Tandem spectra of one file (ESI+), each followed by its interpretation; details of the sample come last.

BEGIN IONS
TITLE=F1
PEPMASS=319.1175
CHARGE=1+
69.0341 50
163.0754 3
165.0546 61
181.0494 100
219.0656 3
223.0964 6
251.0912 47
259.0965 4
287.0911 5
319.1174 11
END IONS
Neutral formula C17H18O6 ([M+H]+); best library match Dechlorogriseofulvin, SMILES COC1=CC(=O)CC(C)C12Oc1cc(OC)cc(OC)c1C2=O. (Organoheterocyclic compounds > Benzofurans). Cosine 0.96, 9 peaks. Retention time: 8.7 min.
Assigned peaks: 69.0341 C4H5O+; 165.0546 C9H9O3+; 181.0494 C9H9O4+; 219.0656 C12H11O4+; 223.0964 C12H15O4+ (C5H4O2 lost); 251.0912 C13H15O5+ (C4H4O lost); 259.0965 C15H15O4+ (C2H4O2 lost); 287.0911 C16H15O5+ (CH4O lost); 319.1174 C17H19O6+ precursor

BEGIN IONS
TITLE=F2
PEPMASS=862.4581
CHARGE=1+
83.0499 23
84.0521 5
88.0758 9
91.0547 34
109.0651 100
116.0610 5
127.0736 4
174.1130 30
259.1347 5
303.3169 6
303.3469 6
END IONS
The ion is C45H68NO15+. Retention time: 8.7 min.
Assigned peaks: 83.0499 C5H7O+; 88.0758 C4H10NO+; 91.0547 C7H7+; 109.0651 C7H9O+; 174.1130 C8H16NO3+

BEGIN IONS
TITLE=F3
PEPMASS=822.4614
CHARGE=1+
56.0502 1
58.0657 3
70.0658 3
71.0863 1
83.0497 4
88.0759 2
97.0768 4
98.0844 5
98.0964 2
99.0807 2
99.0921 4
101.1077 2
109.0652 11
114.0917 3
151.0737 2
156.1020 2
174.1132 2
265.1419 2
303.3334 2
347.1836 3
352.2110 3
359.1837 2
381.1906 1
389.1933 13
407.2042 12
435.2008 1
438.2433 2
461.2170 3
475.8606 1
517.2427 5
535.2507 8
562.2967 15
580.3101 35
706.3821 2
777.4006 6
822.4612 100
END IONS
Ion C41H69NNaO14+, likely [M+Na]+ of C41H69NO14; structure open. Retention time: 8.8 min.
Assigned peaks: 58.0657 C3H8N+; 70.0658 C4H8N+; 71.0863 C5H11+; 83.0497 C5H7O+; 88.0759 C4H10NO+; 98.0964 C6H12N+; 99.0807 C6H11O+; 109.0652 C7H9O+; 114.0917 C6H12NO+; 151.0737 C7H12NaO2+; 156.1020 C8H14NO2+; 174.1132 C8H16NO3+; 265.1419 C13H22NaO4+; 347.1836 C18H28NaO5+; 359.1837 C19H28NaO5+; 389.1933 C20H30NaO6+; 407.2042 C20H32NaO7+; 438.2433 C30H32NO2+; 461.2170 C25H33O8+; 517.2427 C26H38NaO9+; 535.2507 C26H40NaO10+; 580.3101 C28H47NNaO10+; 822.4612 C41H69NNaO14+ precursor
Structure candidates for C41H69NO14 [M+Na]+, most likely first: Leucomycin A13, CCCCCC(=O)OC1C(C)OC(OC2C(C)OC(OC3C(CC=O)CC(C)C(O)C=CC=CCC(C)OC(=O)CC(O)C3OC)C(O)C2N(C)C)CC1(C)O (43%); COC1C(O)CC(=O)OC(C)CC=CC=CC(O)C(C)CC(CC=O)C1OC1OC(C)C(OC2CC(C)(O)C(OC(=O)CCC(C)C)C(C)O2)C(N(C)C)C1O (7%); CCCCCC(=O)OC1(C)CC(OC2C(C)OC(OC3C(CC=O)CC(C)C(O)C=CC=CCC(C)OC(=O)CC(O)C3OC)C(O)C2N(C)C)OC(C)C1O (5%); not listed (45%)

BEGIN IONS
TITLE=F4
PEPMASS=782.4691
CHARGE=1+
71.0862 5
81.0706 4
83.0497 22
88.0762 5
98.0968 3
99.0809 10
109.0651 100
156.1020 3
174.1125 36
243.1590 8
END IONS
The ion is C41H68NO13+. Retention time: 8.8 min.
Assigned peaks: 71.0862 C5H11+; 83.0497 C5H7O+; 88.0762 C4H10NO+; 99.0809 C6H11O+; 109.0651 C7H9O+; 174.1125 C8H16NO3+; 243.1590 C13H23O4+

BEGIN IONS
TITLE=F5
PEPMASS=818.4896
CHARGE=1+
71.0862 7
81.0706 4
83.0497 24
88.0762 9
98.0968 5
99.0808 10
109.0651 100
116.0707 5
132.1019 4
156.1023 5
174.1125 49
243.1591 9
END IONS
The ion is C41H72NO15+. Retention time: 8.8 min.
Assigned peaks: 71.0862 C5H11+; 83.0497 C5H7O+; 88.0762 C4H10NO+; 98.0968 C6H12N+; 99.0808 C6H11O+; 109.0651 C7H9O+; 116.0707 C5H10NO2+; 132.1019 C6H14NO2+; 156.1023 C8H14NO2+; 174.1125 C8H16NO3+; 243.1591 C13H23O4+

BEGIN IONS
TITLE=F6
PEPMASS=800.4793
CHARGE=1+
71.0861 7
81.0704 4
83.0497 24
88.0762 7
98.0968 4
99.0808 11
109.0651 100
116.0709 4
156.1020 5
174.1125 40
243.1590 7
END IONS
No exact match. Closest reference: Turimycin H-5, COC1C(O)CC(=O)OC(C)CC=CC=CC(O)C(C)CC(CC=O)C1OC1OC(C)C(OC2CC(C)(O)C(OC(=O)CC(C)C)C(C)O2)C(N(C)C)C1O ([M+H]+ 786.4634), shifted by +14.0157 (+CH2). Likely C41H69NO14, observed as [M+H]+. Most simply one more CH2 (methylated form or homolog), position undetermined. Retention time: 8.8 min.
Assigned peaks: 71.0861 C5H11+; 81.0704 C6H9+; 83.0497 C5H7O+; 88.0762 C4H10NO+; 98.0968 C6H12N+; 99.0808 C6H11O+; 109.0651 C7H9O+; 116.0709 C5H10NO2+; 156.1020 C8H14NO2+; 174.1125 C8H16NO3+; 243.1590 C13H23O4+

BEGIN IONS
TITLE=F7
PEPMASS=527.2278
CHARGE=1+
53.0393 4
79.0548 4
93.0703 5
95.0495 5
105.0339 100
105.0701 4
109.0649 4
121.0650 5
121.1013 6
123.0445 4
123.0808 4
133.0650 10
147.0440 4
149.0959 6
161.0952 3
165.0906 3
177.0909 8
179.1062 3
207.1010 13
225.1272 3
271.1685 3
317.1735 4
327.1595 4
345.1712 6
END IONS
The ion is C29H35O9+. Likely class: Prenol lipids. Retention time: 8.9 min.
Assigned peaks: 53.0393 C4H5+; 93.0703 C7H9+; 95.0495 C6H7O+; 105.0339 C7H5O+; 121.0650 C8H9O+; 121.1013 C9H13+; 133.0650 C9H9O+; 149.0959 C10H13O+; 177.0909 C11H13O2+; 207.1010 C12H15O3+; 327.1595 C20H23O4+

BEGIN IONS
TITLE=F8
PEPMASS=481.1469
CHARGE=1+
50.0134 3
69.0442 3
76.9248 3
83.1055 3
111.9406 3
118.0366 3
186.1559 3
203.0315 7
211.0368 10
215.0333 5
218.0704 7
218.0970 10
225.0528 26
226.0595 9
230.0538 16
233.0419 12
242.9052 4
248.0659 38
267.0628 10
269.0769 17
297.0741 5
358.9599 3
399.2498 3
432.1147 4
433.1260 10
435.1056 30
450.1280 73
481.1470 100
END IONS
Ion C24H26NaO9+, likely [M+Na]+ of C24H26O9; structure open. Retention time: 9.0 min.
Assigned peaks: 203.0315 C9H8NaO4+; 211.0368 C11H8NaO3+; 215.0333 C12H7O4+; 225.0528 C12H10NaO3+; 226.0595 C12H11NaO3+•; 233.0419 C10H10NaO5+; 248.0659 C11H13NaO5+•; 267.0628 C14H12NaO4+; 297.0741 C15H14NaO5+; 433.1260 C23H22NaO7+ (CH4O2 lost); 435.1056 C22H20NaO8+ (C2H6O lost); 450.1280 C23H23NaO8+•; 481.1470 C24H26NaO9+ precursor

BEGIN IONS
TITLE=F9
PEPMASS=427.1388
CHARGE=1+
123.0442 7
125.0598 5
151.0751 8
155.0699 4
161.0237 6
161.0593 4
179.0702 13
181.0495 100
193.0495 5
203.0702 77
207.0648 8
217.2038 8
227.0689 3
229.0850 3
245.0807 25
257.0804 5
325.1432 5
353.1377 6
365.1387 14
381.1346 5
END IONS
Ion C23H23O8+, likely [M+H]+ of C23H22O8; structure open. Retention time: 9.0 min.
Assigned peaks: 123.0442 C7H7O2+; 125.0598 C7H9O2+; 151.0751 C9H11O2+; 161.0237 C9H5O3+; 179.0702 C10H11O3+; 181.0495 C9H9O4+; 193.0495 C10H9O4+; 203.0702 C12H11O3+; 207.0648 C11H11O4+; 245.0807 C14H13O4+; 257.0804 C15H13O4+; 325.1432 C20H21O4+; 365.1387 C22H21O5+ (CH2O3 lost); 381.1346 C22H21O6+ (CH2O2 lost)
Structure candidates for C23H22O8 [M+H]+, most likely first: COc1cc2c(cc1OC)C1(O)C(=O)c3ccc4c(c3OC1C(O)O2)C=CC(C)(C)O4 (17%); COc1cc2c(cc1OC)C(=O)C(Oc1c(C(=O)O)ccc3c1C=CC(C)(C)O3)CO2 (8%); C=C(C)C1Cc2c(ccc3c2OC2C(O)Oc4cc(OC)c(OC)cc4C2(O)C3=O)O1 (7%); not listed (68%)

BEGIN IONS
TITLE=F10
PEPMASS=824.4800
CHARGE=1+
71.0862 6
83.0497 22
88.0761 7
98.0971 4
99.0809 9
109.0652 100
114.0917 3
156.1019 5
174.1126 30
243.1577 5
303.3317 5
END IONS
The ion is C43H70NO14+. Likely class: Carboxylic acids and derivatives. Retention time: 9.1 min.
Assigned peaks: 71.0862 C5H11+; 83.0497 C5H7O+; 88.0761 C4H10NO+; 99.0809 C6H11O+; 109.0652 C7H9O+; 156.1019 C8H14NO2+; 174.1126 C8H16NO3+

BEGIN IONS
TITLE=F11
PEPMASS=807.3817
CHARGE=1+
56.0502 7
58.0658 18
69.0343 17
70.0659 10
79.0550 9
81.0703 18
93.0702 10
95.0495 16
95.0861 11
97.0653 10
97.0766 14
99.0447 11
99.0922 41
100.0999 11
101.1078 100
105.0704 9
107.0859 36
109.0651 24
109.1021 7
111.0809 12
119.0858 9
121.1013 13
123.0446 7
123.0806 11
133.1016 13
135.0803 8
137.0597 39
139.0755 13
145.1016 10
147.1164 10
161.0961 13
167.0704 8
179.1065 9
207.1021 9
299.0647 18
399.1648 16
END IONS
The ion is C42H55N4O12+. Retention time: 9.2 min.
Assigned peaks: 56.0502 C3H6N+; 58.0658 C3H8N+; 69.0343 C4H5O+; 70.0659 C4H8N+; 79.0550 C6H7+; 81.0703 C6H9+; 93.0702 C7H9+; 95.0495 C6H7O+; 95.0861 C7H11+; 97.0653 C6H9O+; 97.0766 C5H9N2+; 99.0447 C5H7O2+; 99.0922 C5H11N2+; 101.1078 C5H13N2+; 105.0704 C8H9+; 107.0859 C8H11+; 109.0651 C7H9O+; 109.1021 C8H13+; 111.0809 C7H11O+; 119.0858 C9H11+; 121.1013 C9H13+; 123.0446 C7H7O2+; 123.0806 C8H11O+; 133.1016 C10H13+; 135.0803 C9H11O+; 137.0597 C8H9O2+; 139.0755 C8H11O2+; 145.1016 C11H13+; 147.1164 C11H15+; 161.0961 C11H13O+; 167.0704 C9H11O3+; 179.1065 C11H15O2+; 207.1021 C12H15O3+; 299.0647 C12H13NO8+•; 399.1648 C19H27O9+

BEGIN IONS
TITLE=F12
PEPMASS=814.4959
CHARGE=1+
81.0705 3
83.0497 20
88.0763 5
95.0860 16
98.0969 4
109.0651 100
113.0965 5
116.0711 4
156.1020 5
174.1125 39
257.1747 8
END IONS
Level 3: related to the [M+H]+ ion of Turimycin H-5, COC1C(O)CC(=O)OC(C)CC=CC=CC(O)C(C)CC(CC=O)C1OC1OC(C)C(OC2CC(C)(O)C(OC(=O)CC(C)C)C(C)O2)C(N(C)C)C1O, with +C2H4 (+28.0313 Da). That gives C42H71NO14 ([M+H]+). Retention time: 9.3 min.
Assigned peaks: 81.0705 C6H9+; 83.0497 C5H7O+; 88.0763 C4H10NO+; 98.0969 C6H12N+; 109.0651 C7H9O+; 113.0965 C7H13O+; 116.0711 C5H10NO2+; 156.1020 C8H14NO2+; 174.1125 C8H16NO3+; 257.1747 C14H25O4+

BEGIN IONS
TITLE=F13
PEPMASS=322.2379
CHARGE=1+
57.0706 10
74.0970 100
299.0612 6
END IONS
The ion is C19H32NO3+. Retention time: 9.3 min.
Assigned peaks: 57.0706 C4H9+; 74.0970 C4H12N+

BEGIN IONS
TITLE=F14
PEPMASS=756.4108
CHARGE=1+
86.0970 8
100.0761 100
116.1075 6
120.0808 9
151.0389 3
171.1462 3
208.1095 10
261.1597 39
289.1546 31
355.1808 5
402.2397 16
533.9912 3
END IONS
Ion C40H59ClN5O7+, likely [M+H]+ of C40H58ClN5O7; structure open. Likely class: Carboxylic acids and derivatives. Retention time: 9.5 min.
Assigned peaks: 86.0970 C5H12N+; 100.0761 C5H10NO+; 116.1075 C6H14NO+; 120.0808 C8H10N+; 208.1095 C9H19ClNO2+; 261.1597 C15H21N2O2+; 289.1546 C16H21N2O3+; 355.1808 C24H23N2O+; 402.2397 C22H32N3O4+
Structure candidates for C40H58ClN5O7 [M+H]+, most likely first: CC(C)CC(NC(=O)C(CCc1ccccc1)NC(=O)CN1CCOCC1)C(=O)NC(Cc1ccccc1)C(=O)NC(CC(C)C)C(=O)C(C)(Cl)CO (48%); CC(C)CC(NC(=O)C(CCc1ccccc1)NC(=O)CN1CCOCC1)C(=O)NC(Cc1ccccc1)C(=O)NC(CC(C)C)C(=O)C(C)(O)CCl (31%); not listed (21%)

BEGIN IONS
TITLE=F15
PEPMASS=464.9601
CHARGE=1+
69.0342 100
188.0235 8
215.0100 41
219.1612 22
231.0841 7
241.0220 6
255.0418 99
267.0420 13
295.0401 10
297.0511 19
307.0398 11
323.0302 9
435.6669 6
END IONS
No annotation. Retention time: 9.5 min.

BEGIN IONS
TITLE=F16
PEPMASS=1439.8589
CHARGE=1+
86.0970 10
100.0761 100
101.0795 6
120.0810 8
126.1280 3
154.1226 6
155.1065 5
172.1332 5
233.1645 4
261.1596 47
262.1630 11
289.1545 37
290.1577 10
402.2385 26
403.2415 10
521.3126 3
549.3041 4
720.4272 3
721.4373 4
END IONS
The ion is C80H115N10O14+. Likely class: Polypeptides. Retention time: 9.7 min.
Assigned peaks: 86.0970 C5H12N+; 100.0761 C5H10NO+; 120.0810 C8H10N+; 154.1226 C9H16NO+; 155.1065 C9H15O2+; 172.1332 C9H18NO2+; 261.1596 C15H21N2O2+; 289.1545 C16H21N2O3+; 402.2385 C22H32N3O4+
Structure candidates for C40H57N5O7 [2M+H]+, most likely first: Carfilzomib, CC(C)CC(NC(=O)C(CCc1ccccc1)NC(=O)CN1CCOCC1)C(=O)NC(Cc1ccccc1)C(=O)NC(CC(C)C)C(=O)C1(C)CO1 (30%); CCC(C)C(NC(=O)C(CCc1ccccc1)NC(=O)CN1CCOCC1)C(=O)NC(Cc1ccccc1)C(=O)NC(CC(C)C)C(=O)C1(C)CO1 (5%); CCCCC(NC(=O)C(Cc1ccccc1)NC(=O)C(CC(C)C)NC(=O)C(CCc1ccccc1)NC(=O)CN1CCOCC1)C(=O)C1(C)CO1 (4%); CCC(C)C(NC(=O)C(Cc1ccccc1)NC(=O)C(CC(C)C)NC(=O)C(CCc1ccccc1)NC(=O)CN1CCOCC1)C(=O)C1(C)CO1 (3%); not listed (58%)

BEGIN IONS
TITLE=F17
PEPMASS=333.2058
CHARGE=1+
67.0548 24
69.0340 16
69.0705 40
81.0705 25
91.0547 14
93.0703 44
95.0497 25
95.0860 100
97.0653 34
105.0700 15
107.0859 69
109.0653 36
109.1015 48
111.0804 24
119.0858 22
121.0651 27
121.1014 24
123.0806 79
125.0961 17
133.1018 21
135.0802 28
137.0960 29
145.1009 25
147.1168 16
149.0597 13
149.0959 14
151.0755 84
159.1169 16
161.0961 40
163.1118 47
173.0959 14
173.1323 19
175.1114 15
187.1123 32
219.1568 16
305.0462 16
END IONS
Ion C20H29O4+, likely [M+H]+ of C20H28O4; structure open. Retention time: 9.8 min.
Assigned peaks: 67.0548 C5H7+; 69.0340 C4H5O+; 69.0705 C5H9+; 81.0705 C6H9+; 91.0547 C7H7+; 93.0703 C7H9+; 95.0497 C6H7O+; 95.0860 C7H11+; 97.0653 C6H9O+; 105.0700 C8H9+; 107.0859 C8H11+; 109.0653 C7H9O+; 109.1015 C8H13+; 111.0804 C7H11O+; 119.0858 C9H11+; 121.0651 C8H9O+; 121.1014 C9H13+; 123.0806 C8H11O+; 125.0961 C8H13O+; 133.1018 C10H13+; 135.0802 C9H11O+; 137.0960 C9H13O+; 145.1009 C11H13+; 147.1168 C11H15+; 149.0597 C9H9O2+; 149.0959 C10H13O+; 151.0755 C9H11O2+; 159.1169 C12H15+; 161.0961 C11H13O+; 163.1118 C11H15O+; 173.0959 C12H13O+; 173.1323 C13H17+; 175.1114 C12H15O+; 187.1123 C13H15O+

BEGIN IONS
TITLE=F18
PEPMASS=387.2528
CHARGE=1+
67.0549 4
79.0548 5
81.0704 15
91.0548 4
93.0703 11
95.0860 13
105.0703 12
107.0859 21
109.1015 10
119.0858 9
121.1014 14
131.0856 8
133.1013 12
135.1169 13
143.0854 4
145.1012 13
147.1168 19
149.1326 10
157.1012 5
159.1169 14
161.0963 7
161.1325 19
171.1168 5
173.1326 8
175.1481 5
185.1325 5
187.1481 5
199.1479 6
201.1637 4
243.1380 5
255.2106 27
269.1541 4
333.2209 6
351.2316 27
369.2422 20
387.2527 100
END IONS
Level 2: Bufalin | C24H34O4 | [M+H]+ | CC12CCC(O)CC1CCC1C2CCC2(C)C(c3ccc(=O)oc3)CCC12O. Class: Lipids and lipid-like molecules > Steroids and steroid derivatives. Retention time: 9.9 min.
Assigned peaks: 67.0549 C5H7+; 79.0548 C6H7+; 81.0704 C6H9+; 93.0703 C7H9+; 95.0860 C7H11+; 105.0703 C8H9+; 107.0859 C8H11+; 109.1015 C8H13+; 119.0858 C9H11+; 121.1014 C9H13+; 131.0856 C10H11+; 133.1013 C10H13+; 135.1169 C10H15+; 143.0854 C11H11+; 145.1012 C11H13+; 147.1168 C11H15+; 149.1326 C11H17+; 157.1012 C12H13+; 159.1169 C12H15+; 161.0963 C11H13O+; 161.1325 C12H17+; 171.1168 C13H15+; 173.1326 C13H17+; 175.1481 C13H19+; 185.1325 C14H17+; 187.1481 C14H19+; 199.1479 C15H19+; 201.1637 C15H21+; 243.1380 C16H19O2+; 255.2106 C19H27+; 269.1541 C18H21O2+; 333.2209 C24H29O+ (3 H2O lost); 351.2316 C24H31O2+ (2 H2O lost); 369.2422 C24H33O3+ (H2O lost); 387.2527 C24H35O4+ precursor

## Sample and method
Mass spectrometer: Q Exactive HF
Preparation in this study: Mixture of known natural product standards analysed on a Q Exactive HF with DDA MS/MS or all-ion fragmentation.
Method: data dependent acquisition MS/MS (DDA), Q Exactive HF
Material: mixture of known natural products
Run type: standard
Dataset: DDA MS/MS and AIF of a mixture of known Natural Products.
Repository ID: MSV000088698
